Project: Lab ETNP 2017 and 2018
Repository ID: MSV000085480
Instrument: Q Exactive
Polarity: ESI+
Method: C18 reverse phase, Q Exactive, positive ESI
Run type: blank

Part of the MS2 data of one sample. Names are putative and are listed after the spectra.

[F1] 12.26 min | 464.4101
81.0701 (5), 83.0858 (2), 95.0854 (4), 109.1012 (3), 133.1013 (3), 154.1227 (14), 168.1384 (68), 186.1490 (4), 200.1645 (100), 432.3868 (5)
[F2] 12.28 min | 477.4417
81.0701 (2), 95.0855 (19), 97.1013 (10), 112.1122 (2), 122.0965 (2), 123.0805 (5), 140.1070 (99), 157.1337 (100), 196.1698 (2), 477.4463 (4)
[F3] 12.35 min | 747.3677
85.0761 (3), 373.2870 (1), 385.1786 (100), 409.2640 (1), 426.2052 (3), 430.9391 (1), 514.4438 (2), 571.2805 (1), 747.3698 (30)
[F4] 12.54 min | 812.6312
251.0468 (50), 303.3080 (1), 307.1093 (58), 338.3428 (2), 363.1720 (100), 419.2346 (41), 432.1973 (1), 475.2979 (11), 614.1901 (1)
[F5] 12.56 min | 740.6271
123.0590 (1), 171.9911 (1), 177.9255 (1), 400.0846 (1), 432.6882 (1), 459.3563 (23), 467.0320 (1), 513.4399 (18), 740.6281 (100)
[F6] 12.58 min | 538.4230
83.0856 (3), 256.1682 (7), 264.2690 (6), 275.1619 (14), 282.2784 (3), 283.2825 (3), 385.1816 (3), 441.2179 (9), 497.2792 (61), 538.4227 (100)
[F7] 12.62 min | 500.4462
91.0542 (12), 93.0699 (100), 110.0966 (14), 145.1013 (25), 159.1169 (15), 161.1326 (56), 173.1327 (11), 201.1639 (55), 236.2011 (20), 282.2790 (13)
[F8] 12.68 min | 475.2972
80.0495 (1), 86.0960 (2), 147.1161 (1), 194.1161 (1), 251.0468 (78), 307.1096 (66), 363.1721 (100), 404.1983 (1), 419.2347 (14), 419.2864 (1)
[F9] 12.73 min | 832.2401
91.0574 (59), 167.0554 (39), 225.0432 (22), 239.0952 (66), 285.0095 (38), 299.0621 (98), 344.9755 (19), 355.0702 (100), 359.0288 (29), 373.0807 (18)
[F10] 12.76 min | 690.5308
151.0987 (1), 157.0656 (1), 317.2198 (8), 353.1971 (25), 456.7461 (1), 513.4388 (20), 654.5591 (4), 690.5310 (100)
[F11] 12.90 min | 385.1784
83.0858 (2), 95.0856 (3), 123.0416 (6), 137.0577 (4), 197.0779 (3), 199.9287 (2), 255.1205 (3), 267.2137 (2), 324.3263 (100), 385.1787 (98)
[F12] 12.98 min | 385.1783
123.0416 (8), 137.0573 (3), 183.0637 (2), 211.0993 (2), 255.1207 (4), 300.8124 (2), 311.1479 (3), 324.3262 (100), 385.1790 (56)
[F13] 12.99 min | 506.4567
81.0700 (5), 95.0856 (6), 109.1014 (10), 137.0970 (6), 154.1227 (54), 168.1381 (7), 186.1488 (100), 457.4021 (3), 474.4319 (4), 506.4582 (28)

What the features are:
F1 (464.4101): Composition C29H54NO3+; not identified further.
Peaks:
m/z 200.1645 C11H22NO2+
m/z 168.1384 C10H18NO+
m/z 154.1227 C9H16NO+
m/z 95.0854 C7H11+
m/z 81.0701 C6H9+
F2 (477.4417): Level 4: C30H57N2O2+.
Peaks:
m/z 477.4463 C30H57N2O2+ precursor
m/z 157.1337 C8H17N2O+
m/z 140.1070 C8H14NO+
m/z 123.0805 C8H11O+
m/z 97.1013 C7H13+
m/z 95.0855 C7H11+
F3 (747.3677): Unassigned.
F4 (812.6312): Unknown.
F5 (740.6271): No confident match or formula.
F6 (538.4230): Unknown.
F7 (500.4462): Composition C33H58NO2+; not identified further.
Peaks:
m/z 282.2790 C18H36NO+
m/z 236.2011 C15H26NO+
m/z 201.1639 C15H21+
m/z 173.1327 C13H17+
m/z 161.1326 C12H17+
m/z 159.1169 C12H15+
m/z 145.1013 C11H13+
m/z 110.0966 C7H12N+
m/z 93.0699 C7H9+
m/z 91.0542 C7H7+
F8 (475.2972): Ion C28H44O4P+, likely [M+H]+ of C28H43O4P; structure open. Confidence 0.99.
Possible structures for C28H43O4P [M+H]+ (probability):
bis(2,4-ditert-butylphenyl) hydrogen phosphate, CC(C)(C)c1ccc(OP(=O)(O)Oc2ccc(C(C)(C)C)cc2C(C)(C)C)c(C(C)(C)C)c1, p=0.41
none of these, p=0.59
Peaks:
m/z 419.2347 C24H36O4P+
m/z 363.1721 C20H28O4P+
m/z 307.1096 C16H20O4P+
m/z 251.0468 C12H12O4P+
F9 (832.2401): Unassigned.
F10 (690.5308): No annotation.
F11 (385.1784): Not annotated.
F12 (385.1783): No annotation.
F13 (506.4567): Ion C32H60NO3+, likely [M+H]+ of C32H59NO3; structure open. Confidence 0.90.
Possible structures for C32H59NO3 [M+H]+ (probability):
CCCCCCCCC=CCCCCCCCCCCCC(=O)NCC1(CC(=O)OC)CCCCC1 (in silico), p=0.20
none of these, p=0.80
Peaks:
m/z 506.4582 C32H60NO3+ precursor
m/z 474.4319 C31H56NO2+
m/z 186.1488 C10H20NO2+
m/z 168.1381 C10H18NO+
m/z 154.1227 C9H16NO+
m/z 137.0970 C9H13O+
m/z 109.1014 C8H13+
m/z 95.0856 C7H11+
m/z 81.0700 C6H9+
